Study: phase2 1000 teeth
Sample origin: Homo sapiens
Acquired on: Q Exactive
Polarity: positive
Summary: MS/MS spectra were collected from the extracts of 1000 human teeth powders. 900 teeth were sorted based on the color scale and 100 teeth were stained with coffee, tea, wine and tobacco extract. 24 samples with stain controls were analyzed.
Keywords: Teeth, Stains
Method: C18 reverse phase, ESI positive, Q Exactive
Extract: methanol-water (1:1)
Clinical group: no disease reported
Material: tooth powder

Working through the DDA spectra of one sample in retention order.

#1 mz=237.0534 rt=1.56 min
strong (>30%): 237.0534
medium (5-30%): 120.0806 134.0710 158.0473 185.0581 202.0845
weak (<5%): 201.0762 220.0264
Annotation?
Ion C10H10ClN4O+, likely [M+H]+ of C10H9ClN4O; structure open.
Fragment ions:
120.0806 C8H10N+ (loss of C2ClN3O)
134.0710 C7H8N3+ (loss of C3H2ClNO)
201.0762 C10H9N4O+ (loss of HCl)
202.0845 C10H10N4O+•
220.0264 C10H7ClN3O+ (loss of NH3)
237.0534 C10H10ClN4O+ precursor

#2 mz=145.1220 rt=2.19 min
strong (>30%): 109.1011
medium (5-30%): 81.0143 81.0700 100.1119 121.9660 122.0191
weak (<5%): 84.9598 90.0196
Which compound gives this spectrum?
Ion C8H17O2+, likely [M+H]+ of C8H16O2; structure open. Likely class: Organooxygen compounds.
Fragment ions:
81.0700 C6H9+ (loss of C2H8O2)
109.1011 C8H13+ (loss of 2 H2O)

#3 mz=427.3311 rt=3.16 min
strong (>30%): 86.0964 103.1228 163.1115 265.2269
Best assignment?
Ion C27H43N2O2+, likely [M+H]+ of C27H42N2O2; structure open. Likely class: Benzene and substituted derivatives.
Fragment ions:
86.0964 C5H12N+
103.1228 C5H15N2+
163.1115 C11H15O+
265.2269 C16H29N2O+ (loss of C11H14O)

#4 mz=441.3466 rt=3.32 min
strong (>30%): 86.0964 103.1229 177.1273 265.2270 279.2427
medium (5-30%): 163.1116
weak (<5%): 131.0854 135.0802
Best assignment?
Ion C28H45N2O2+, likely [M+H]+ of C28H44N2O2; structure open. Likely class: Benzene and substituted derivatives.
Fragment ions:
86.0964 C5H12N+
103.1229 C5H15N2+
163.1116 C11H15O+
177.1273 C12H17O+
265.2270 C16H29N2O+ (loss of C12H16O)
279.2427 C17H31N2O+ (loss of C11H14O)

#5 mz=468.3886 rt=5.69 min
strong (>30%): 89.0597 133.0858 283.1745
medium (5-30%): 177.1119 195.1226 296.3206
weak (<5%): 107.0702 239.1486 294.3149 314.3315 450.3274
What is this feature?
Ion C24H54NO7+, likely [M+NH4]+ of C24H50O7; structure open. Likely class: Organooxygen compounds.
Candidates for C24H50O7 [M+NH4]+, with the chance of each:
Hexaethylene glycol monododecyl ether, CCCCCCCCCCCCOCCOCCOCCOCCOCCOCCO: 15%
CCCCCCCCCCC(C)OCCOCCOCCOCCOCCOCCO (in silico): 5%
CCCCCCCC(CCCC)OCCOCCOCCOCCOCCOCCO: 4%
something else: 76%
Fragment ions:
195.1226 C8H19O5+
239.1486 C10H23O6+
283.1745 C12H27O7+ (loss of C12H27N)

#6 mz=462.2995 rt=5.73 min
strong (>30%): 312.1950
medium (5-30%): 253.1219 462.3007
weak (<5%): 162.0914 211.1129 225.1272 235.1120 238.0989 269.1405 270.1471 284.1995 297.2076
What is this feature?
Best formula C30H39NO3 as [M+H]+; not identified further.
Fragment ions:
225.1272 C16H17O+
253.1219 C17H17O2+
312.1950 C20H26NO2+ (loss of C10H14O)
462.3007 C30H40NO3+ precursor
